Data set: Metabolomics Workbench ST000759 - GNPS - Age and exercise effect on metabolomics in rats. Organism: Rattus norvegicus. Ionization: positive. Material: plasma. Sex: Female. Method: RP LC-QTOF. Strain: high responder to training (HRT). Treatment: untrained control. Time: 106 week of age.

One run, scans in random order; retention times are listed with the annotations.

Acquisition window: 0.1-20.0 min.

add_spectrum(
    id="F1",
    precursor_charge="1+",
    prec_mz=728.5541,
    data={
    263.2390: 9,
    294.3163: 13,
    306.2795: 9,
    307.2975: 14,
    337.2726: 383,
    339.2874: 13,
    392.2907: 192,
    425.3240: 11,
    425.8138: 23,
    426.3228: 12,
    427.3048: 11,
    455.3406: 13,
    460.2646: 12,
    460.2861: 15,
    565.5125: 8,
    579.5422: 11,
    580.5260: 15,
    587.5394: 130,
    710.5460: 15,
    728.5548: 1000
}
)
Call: Tentative: PE O-36:3 (C41H78NO7P, [M+H]+). Sum composition; the individual chains are not resolved. Belongs to ether phosphatidylethanolamine. RT = 7.3 min.
Peaks:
  294.3163 = C20H40N+
  306.2795 = C20H36NO+
  337.2726 = C21H37O3+
  392.2907 = C24H40O4+•
  587.5394 = C39H71O3+ loss of C2H8NO4P
  710.5460 = C41H77NO6P+ loss of H2O
  728.5548 = precursor

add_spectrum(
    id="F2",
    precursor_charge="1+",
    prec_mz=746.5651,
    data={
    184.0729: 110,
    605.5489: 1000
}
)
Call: Composition C41H81NO8P+; not identified further. Class: Glycerophospholipids. RT = 7.4 min.
Peaks:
  184.0729 = C5H15NO4P+
  605.5489 = C39H73O4+ loss of C2H8NO4P

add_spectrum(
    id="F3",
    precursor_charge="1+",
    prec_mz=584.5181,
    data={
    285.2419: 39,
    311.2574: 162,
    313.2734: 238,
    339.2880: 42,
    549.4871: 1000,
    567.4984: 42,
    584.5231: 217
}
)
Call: Ion C35H70NO5+, likely [M+NH4]+ of C35H66O5; structure open. RT = 7.5 min.
Peaks:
  311.2574 = C19H35O3+
  313.2734 = C19H37O3+
  339.2880 = C21H39O3+
  549.4871 = C35H65O4+ loss of H2O + NH3
  567.4984 = C35H67O5+ loss of NH3
  584.5231 = precursor

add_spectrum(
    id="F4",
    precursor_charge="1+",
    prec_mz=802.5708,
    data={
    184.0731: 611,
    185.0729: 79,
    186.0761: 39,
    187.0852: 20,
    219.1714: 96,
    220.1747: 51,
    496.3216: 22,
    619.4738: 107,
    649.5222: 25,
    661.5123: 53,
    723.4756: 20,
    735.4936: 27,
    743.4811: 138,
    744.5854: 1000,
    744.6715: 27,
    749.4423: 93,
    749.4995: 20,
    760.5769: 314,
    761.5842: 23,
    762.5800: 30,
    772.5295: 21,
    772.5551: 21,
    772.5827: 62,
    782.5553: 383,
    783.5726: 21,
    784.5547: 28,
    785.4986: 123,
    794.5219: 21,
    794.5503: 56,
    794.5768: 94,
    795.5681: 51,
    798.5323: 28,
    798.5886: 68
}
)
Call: Precursor ion composition C47H81NO7P+; no structure assigned. RT = 6.7 min.
Peaks:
  184.0731 = C5H15NO4P+
  744.5854 = C46H81O5P+•
  760.5769 = C46H81O6P+•

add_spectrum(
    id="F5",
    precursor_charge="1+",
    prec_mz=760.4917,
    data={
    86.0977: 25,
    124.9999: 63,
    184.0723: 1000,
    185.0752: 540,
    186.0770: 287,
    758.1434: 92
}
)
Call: Precursor ion composition C43H71NO8P+; no structure assigned. RT = 6.2 min.
Peaks:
  124.9999 = C2H6O4P+
  184.0723 = C9H12O4+•

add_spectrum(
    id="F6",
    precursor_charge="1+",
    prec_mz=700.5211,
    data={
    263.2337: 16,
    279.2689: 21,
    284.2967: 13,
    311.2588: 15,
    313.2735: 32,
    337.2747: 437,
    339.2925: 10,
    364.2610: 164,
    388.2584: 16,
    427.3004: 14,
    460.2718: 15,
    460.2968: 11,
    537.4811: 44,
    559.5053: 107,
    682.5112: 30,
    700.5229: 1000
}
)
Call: [M+H]+ of C39H74NO7P. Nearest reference: PE O-34:3; the fit is partial. RT = 6.7 min.
Peaks:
  279.2689 = C19H35O+
  311.2588 = C19H35O3+
  313.2735 = C19H37O3+
  337.2747 = C21H37O3+
  364.2610 = C18H39NO4P+
  700.5229 = precursor

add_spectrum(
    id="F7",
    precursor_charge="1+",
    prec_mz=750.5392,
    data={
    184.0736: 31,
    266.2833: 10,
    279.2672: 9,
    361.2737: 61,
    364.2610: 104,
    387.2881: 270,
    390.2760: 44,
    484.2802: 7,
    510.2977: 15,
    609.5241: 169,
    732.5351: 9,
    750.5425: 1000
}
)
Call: Composition C43H77NO7P+; not identified further. Class: Glycerophospholipids. RT = 6.7 min.
Peaks:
  184.0736 = C5H15NO4P+
  361.2737 = C23H37O3+
  364.2610 = C18H39NO4P+
  387.2881 = C25H39O3+
  390.2760 = C20H41NO4P+
  510.2977 = C27H45NO6P+
  750.5425 = precursor

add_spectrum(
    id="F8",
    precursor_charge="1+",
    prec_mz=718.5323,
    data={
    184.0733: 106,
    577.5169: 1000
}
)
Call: Composition C39H77NO8P+; not identified further. Class: Glycerophospholipids. RT = 6.8 min.
Peaks:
  184.0733 = C5H15NO4P+
  577.5169 = C37H69O4+ loss of C2H8NO4P

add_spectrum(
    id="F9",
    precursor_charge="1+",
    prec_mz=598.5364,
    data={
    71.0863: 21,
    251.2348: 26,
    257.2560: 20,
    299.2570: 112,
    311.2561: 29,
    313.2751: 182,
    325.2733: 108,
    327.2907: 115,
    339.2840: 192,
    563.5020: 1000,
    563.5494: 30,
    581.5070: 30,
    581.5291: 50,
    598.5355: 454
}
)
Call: Ion C36H72NO5+, likely [M+NH4]+ of C36H68O5; structure open. Class: Glycerolipids. RT = 7.7 min.
Peaks:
  299.2570 = C18H35O3+
  313.2751 = C19H37O3+
  325.2733 = C20H37O3+
  327.2907 = C20H39O3+
  563.5020 = C36H67O4+ loss of H2O + NH3
  598.5355 = precursor

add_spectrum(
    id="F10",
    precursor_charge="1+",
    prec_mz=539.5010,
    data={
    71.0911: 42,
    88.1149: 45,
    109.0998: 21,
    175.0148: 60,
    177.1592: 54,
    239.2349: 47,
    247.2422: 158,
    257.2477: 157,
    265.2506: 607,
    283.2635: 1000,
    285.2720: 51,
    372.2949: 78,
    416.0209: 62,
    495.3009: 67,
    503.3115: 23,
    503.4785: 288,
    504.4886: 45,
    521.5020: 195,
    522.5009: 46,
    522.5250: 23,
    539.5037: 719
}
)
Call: Composition C34H67O4+; not identified further. RT = 7.0 min.
Peaks:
  247.2422 = C18H31+
  257.2477 = C16H33O2+
  283.2635 = C18H35O2+
  539.5037 = precursor

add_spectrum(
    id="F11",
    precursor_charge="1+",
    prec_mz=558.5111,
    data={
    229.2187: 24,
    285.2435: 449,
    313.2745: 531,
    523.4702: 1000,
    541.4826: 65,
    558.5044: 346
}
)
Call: Tentative composition C33H68NO5+. RT = 7.3 min.
Peaks:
  285.2435 = C17H33O3+
  313.2745 = C19H37O3+
  523.4702 = C33H63O4+ loss of H2O + NH3
  541.4826 = C33H65O5+ loss of NH3
  558.5044 = precursor

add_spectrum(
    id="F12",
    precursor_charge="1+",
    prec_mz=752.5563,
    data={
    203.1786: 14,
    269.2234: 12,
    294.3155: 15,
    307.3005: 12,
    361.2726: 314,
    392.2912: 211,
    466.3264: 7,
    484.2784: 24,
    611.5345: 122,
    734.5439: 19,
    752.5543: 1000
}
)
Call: Level 3: C43H78NO7P | [M+H]+ | PE O-38:5 or isomer. RT = 7.3 min.
Peaks:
  203.1786 = C15H23+
  294.3155 = C20H40N+
  361.2726 = C23H37O3+
  392.2912 = C20H43NO4P+
  752.5543 = precursor

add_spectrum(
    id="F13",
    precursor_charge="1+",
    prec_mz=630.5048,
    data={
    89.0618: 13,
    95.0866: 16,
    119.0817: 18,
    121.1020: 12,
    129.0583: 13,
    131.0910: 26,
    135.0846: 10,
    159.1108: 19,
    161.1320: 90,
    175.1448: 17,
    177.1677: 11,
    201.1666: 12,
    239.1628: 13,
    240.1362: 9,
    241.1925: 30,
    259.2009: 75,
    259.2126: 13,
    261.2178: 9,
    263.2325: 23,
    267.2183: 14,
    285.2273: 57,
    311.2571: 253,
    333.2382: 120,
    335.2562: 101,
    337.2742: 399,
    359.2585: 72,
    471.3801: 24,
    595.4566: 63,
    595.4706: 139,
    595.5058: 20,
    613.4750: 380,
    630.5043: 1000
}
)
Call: Level 4: C39H68NO5+. RT = 6.6 min.
Peaks:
  161.1320 = C12H17+
  311.2571 = C19H35O3+
  337.2742 = C21H37O3+
  359.2585 = C23H35O3+
  595.4706 = C39H63O4+ loss of H2O + NH3
  630.5043 = precursor

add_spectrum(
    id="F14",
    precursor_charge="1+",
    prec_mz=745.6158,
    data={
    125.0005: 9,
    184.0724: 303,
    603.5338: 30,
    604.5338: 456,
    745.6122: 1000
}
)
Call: sphingomyelin; SM 37:1;O2; C42H85N2O6P; [M+H]+. RT = 6.8 min

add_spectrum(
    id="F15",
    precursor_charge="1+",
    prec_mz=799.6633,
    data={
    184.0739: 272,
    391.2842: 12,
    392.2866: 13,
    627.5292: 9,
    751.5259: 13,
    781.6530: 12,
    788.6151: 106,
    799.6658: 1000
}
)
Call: [M+H]+ of SM 41:2;O2, C46H91N2O6P (rule-based lipid annotation). Sum composition; the individual chains are not resolved. RT = 7.4 min.
Peaks:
  184.0739 = C5H15NO4P+
  799.6658 = precursor

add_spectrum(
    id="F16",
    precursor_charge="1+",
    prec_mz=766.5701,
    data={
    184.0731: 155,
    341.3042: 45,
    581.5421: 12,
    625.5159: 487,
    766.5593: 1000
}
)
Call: Composition C44H81NO7P+; not identified further. Class: Glycerophospholipids. RT = 6.6 min.
Peaks:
  184.0731 = C5H15NO4P+
  341.3042 = C21H41O3+

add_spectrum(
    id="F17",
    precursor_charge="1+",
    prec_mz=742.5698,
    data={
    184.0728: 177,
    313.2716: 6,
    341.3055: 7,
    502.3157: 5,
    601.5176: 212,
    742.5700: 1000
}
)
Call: Level 3: PC O-34:3 | C42H80NO7P | [M+H]+. RT = 6.7 min.
Peaks:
  184.0728 = C5H15NO4P+
  601.5176 = C39H69O4+ loss of C3H12NO3P
  742.5700 = precursor
